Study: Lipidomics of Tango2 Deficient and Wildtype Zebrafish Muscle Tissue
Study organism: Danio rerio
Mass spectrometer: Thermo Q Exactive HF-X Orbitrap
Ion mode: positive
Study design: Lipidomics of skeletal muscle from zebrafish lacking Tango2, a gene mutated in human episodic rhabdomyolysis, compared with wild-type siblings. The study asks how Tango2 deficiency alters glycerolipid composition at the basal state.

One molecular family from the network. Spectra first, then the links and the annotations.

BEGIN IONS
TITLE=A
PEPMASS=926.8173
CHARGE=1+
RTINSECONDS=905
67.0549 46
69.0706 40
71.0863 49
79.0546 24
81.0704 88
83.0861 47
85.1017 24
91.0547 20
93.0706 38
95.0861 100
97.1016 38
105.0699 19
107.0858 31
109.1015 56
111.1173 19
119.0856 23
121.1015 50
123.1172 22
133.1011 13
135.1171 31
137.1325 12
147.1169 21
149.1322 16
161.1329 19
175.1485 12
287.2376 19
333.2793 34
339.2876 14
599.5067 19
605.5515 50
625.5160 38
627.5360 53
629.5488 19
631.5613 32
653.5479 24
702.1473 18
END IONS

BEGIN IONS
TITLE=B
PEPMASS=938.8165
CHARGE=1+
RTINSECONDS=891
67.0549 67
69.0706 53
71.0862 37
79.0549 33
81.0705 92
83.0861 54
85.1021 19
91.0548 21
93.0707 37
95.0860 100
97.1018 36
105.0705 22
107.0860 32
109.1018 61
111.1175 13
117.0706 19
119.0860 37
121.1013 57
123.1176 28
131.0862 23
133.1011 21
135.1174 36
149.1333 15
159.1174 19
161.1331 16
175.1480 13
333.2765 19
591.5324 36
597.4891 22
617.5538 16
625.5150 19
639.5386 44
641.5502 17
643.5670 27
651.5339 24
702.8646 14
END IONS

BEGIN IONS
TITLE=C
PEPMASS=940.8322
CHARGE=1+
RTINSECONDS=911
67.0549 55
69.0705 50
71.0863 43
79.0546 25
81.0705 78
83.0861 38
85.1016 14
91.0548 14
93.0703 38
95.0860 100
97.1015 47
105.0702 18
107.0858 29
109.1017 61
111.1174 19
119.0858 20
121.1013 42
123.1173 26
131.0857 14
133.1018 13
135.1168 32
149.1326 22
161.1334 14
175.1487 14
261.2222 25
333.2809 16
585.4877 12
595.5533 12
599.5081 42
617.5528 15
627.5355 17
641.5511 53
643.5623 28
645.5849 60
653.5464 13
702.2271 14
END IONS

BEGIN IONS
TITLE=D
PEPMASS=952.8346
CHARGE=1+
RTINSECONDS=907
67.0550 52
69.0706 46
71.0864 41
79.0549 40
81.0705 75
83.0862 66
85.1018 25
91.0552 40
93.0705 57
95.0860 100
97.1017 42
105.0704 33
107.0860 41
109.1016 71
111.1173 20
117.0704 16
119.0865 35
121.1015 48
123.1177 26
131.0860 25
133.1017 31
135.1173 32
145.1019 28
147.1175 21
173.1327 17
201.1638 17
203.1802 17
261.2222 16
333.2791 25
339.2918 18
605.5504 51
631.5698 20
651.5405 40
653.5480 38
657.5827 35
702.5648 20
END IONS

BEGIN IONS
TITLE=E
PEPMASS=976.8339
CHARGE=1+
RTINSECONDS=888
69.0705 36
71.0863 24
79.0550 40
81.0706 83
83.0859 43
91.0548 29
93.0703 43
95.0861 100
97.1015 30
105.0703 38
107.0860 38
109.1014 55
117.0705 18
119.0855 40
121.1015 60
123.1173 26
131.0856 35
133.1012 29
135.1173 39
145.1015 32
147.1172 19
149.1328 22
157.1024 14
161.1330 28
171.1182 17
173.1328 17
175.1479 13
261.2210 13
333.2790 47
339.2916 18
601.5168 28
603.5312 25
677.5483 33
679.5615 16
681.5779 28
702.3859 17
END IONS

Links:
D vs B: delta m/z 14.0181, +CH2
C vs B: delta m/z 2.0156, +H2
D vs A: delta m/z 26.0173, +C2H2
E vs D: delta m/z 23.9993, +C2

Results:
B: Lipid: TG 57:6 (C60H104O6, [M+NH4]+).
D: [M+NH4]+ of TG 58:6, C61H106O6 (rule-based lipid annotation). Only the total of carbons and double bonds is known.
C: Lipid: TG 57:5 (C60H106O6, [M+NH4]+).
A: Fragments: 95.0861 C7H11+, 81.0704 C6H9+. Ion formula probably C59H108NO6+.
E: Likely formula C63H106O6 ([M+NH4]+, ion C63H110NO6+). Likely class: Glycerolipids.
